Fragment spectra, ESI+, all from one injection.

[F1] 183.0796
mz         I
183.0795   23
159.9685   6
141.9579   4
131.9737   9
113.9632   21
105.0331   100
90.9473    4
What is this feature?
C13H10O, seen as [M+H]+; assigned to Benzophenone, O=C(c1ccccc1)c1ccccc1. Likely class: Benzene and substituted derivatives. Retention time: 9.6 min.
Fragment ions: 105.0331: C7H5O+ benzoyl; 183.0795: precursor
Chance of each structure for C13H10O [M+H]+: Benzophenone, O=C(c1ccccc1)c1ccccc1 0.93; other 0.07

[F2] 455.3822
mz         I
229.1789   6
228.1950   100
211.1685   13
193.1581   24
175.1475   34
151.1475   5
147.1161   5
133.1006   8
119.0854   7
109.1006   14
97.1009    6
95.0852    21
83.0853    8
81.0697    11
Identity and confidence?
Ion formula probably C26H51N2O4+. Retention time: 9.6 min.
Fragment ions: 81.0697: C6H9+; 83.0853: C6H11+; 95.0852: C7H11+; 97.1009: C7H13+; 109.1006: C8H13+; 119.0854: C9H11+; 133.1006: C10H13+; 147.1161: C11H15+; 151.1475: C11H19+; 175.1475: C13H19+; 193.1581: C13H21O+; 211.1685: C13H23O2+; 228.1950: C13H26NO2+; 229.1789: C13H25O3+

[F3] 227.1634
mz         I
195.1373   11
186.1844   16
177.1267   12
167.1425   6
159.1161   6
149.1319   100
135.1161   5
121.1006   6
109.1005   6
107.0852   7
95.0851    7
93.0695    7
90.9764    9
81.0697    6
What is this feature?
C13H23O3+; most likely C13H22O3 as [M+H]+. No structure assigned. Retention time: 9.7 min.
Fragment ions: 81.0697: C6H9+; 93.0695: C7H9+; 95.0851: C7H11+; 107.0852: C8H11+; 109.1005: C8H13+; 121.1006: C9H13+; 135.1161: C10H15+ loss of C3H8O3; 149.1319: C11H17+ loss of C2H6O3; 159.1161: C12H15+ loss of CH8O3; 167.1425: C11H19O+ loss of C2H4O2; 177.1267: C12H17O+ loss of CH6O2; 195.1373: C12H19O2+ loss of CH4O
Chance of each structure for C13H22O3 [M+H]+: methyl 2-oxocycloundecane-1-carboxylate, COC(=O)C1CCCCCCCCCC1=O 0.17; Methyl dihydrojasmonate, CCCCCC1C(=O)CCC1CC(=O)OC 0.06; acetyl undec-10-enoate, C=CCCCCCCCCC(=O)OC(C)=O 0.03; other 0.74

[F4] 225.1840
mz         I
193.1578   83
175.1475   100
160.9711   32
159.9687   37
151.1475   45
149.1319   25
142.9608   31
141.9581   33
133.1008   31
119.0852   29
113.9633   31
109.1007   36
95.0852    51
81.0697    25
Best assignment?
Composition C14H25O2+; not identified further. Retention time: 9.8 min.
Fragment ions: 81.0697: C6H9+; 95.0852: C7H11+; 109.1007: C8H13+; 119.0852: C9H11+; 149.1319: C11H17+ loss of C3H8O2; 151.1475: C11H19+ loss of C3H6O2; 175.1475: C13H19+ loss of CH6O2; 193.1578: C13H21O+ loss of CH4O

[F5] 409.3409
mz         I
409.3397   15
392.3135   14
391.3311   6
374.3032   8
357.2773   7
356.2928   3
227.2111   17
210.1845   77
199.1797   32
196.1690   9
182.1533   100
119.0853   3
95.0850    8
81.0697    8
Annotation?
Composition C24H45N2O3+; not identified further. Retention time: 9.8 min.
Fragment ions: 81.0697: C6H9+; 95.0850: C7H11+; 182.1533: C11H20NO+; 196.1690: C12H22NO+; 199.1797: C11H23N2O+; 210.1845: C13H24NO+; 227.2111: C13H27N2O+; 374.3032: C24H40NO2+ loss of H2O + NH3; 391.3311: C24H43N2O2+ loss of H2O; 392.3135: C24H42NO3+ loss of NH3; 409.3397: precursor

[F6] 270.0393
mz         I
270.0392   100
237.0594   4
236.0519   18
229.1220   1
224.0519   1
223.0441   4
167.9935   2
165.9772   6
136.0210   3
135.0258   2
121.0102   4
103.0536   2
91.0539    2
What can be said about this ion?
C15H12NS2+; most likely C15H11NS2 as [M+H]+. No structure assigned. Likely class: Benzothiazoles. Retention time: 9.9 min.
Fragment ions: 91.0539: C7H7+; 103.0536: C8H7+; 121.0102: C7H5S+; 135.0258: C8H7S+; 136.0210: C7H6NS+; 165.9772: C7H4NS2+; 167.9935: C7H6NS2+; 223.0441: C14H9NS+•; 224.0519: C14H10NS+ loss of CH2S; 236.0519: C15H10NS+ loss of H2S; 237.0594: C15H11NS+•; 270.0392: precursor

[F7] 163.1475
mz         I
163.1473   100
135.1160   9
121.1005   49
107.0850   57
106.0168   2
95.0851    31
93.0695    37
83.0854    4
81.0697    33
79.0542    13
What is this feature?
Composition C12H19+; not identified further. Retention time: 9.9 min.
Fragment ions: 79.0542: C6H7+ loss of C6H12; 81.0697: C6H9+ loss of C6H10; 83.0854: C6H11+ loss of C6H8; 93.0695: C7H9+ loss of C5H10; 95.0851: C7H11+ loss of C5H8; 107.0850: C8H11+ loss of C4H8; 121.1005: C9H13+ loss of C3H6; 135.1160: C10H15+ loss of C2H4; 163.1473: precursor

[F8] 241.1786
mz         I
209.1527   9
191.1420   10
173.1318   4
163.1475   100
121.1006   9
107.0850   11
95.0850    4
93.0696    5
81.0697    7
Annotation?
C14H25O3+; most likely C14H24O3 as [M+H]+. No structure assigned. Retention time: 10.0 min.
Fragment ions: 81.0697: C6H9+; 93.0696: C7H9+; 95.0850: C7H11+; 107.0850: C8H11+; 121.1006: C9H13+; 163.1475: C12H19+ loss of C2H6O3; 191.1420: C13H19O+ loss of CH6O2; 209.1527: C13H21O2+ loss of CH4O

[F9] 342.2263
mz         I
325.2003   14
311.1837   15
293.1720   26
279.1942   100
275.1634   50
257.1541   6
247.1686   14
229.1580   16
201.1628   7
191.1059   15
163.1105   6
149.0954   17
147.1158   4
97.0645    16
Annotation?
Composition C18H32NO5+; not identified further. Retention time: 10.0 min.
Fragment ions: 97.0645: C6H9O+; 149.0954: C10H13O+; 163.1105: C11H15O+; 201.1628: C15H21+; 229.1580: C16H21O+; 247.1686: C16H23O2+ loss of C2H9NO3; 275.1634: C17H23O3+ loss of CH9NO2; 279.1942: C17H27O3+ loss of CH5NO2; 311.1837: C17H27O5+ loss of CH5N; 325.2003: C18H29O5+ loss of NH3

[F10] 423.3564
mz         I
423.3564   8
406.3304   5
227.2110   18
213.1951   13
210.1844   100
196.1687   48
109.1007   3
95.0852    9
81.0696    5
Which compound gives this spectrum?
Composition C25H47N2O3+; not identified further. Retention time: 10.0 min.
Fragment ions: 81.0696: C6H9+; 95.0852: C7H11+; 196.1687: C12H22NO+; 210.1844: C13H24NO+; 213.1951: C12H25N2O+; 227.2110: C13H27N2O+; 406.3304: C25H44NO3+ loss of NH3; 423.3564: precursor

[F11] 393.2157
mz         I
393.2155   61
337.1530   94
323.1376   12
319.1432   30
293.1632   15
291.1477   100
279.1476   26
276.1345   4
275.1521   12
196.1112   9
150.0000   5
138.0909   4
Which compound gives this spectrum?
C24H29N2O3+; most likely C24H28N2O3 as [M+H]+. No structure assigned. Retention time: 10.1 min.
Fragment ions: 196.1112: C14H14N+; 275.1521: C19H19N2+; 279.1476: C18H19N2O+; 291.1477: C19H19N2O+; 293.1632: C19H21N2O+; 319.1432: C20H19N2O2+ loss of C4H10O; 323.1376: C19H19N2O3+ loss of C5H10; 337.1530: C20H21N2O3+ loss of C4H8; 393.2155: precursor

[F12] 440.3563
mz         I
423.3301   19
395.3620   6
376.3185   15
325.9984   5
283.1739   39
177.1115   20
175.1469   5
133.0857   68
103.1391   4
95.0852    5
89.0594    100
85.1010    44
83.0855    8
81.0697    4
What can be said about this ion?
C22H50NO7+; most likely C22H46O7 as [M+NH4]+. No structure assigned. Likely class: Organooxygen compounds. Retention time: 10.1 min.
Fragment ions: 83.0855: C6H11+; 85.1010: C6H13+; 89.0594: C4H9O2+; 95.0852: C7H11+; 133.0857: C6H13O3+; 175.1469: C13H19+; 177.1115: C8H17O4+; 283.1739: C12H27O7+; 423.3301: C22H47O7+ loss of NH3
Chance of each structure for C22H46O7 [M+NH4]+: CCCCCCCCCCOCCOCCOCCOCCOCCOCCO 0.45; CC(C)CCCCCCCOCCOCCOCCOCCOCCOCCO 0.06; other 0.49

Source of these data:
Source given for the study: environmental samples
MS platform: Q Exactive
Method: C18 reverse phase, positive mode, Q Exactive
Extract: solid phase extraction (PPL), methanol
Material: soil dissolved organic matter
Setting: Amazon rain-forest soil
Data set: Soil DOM
Keywords: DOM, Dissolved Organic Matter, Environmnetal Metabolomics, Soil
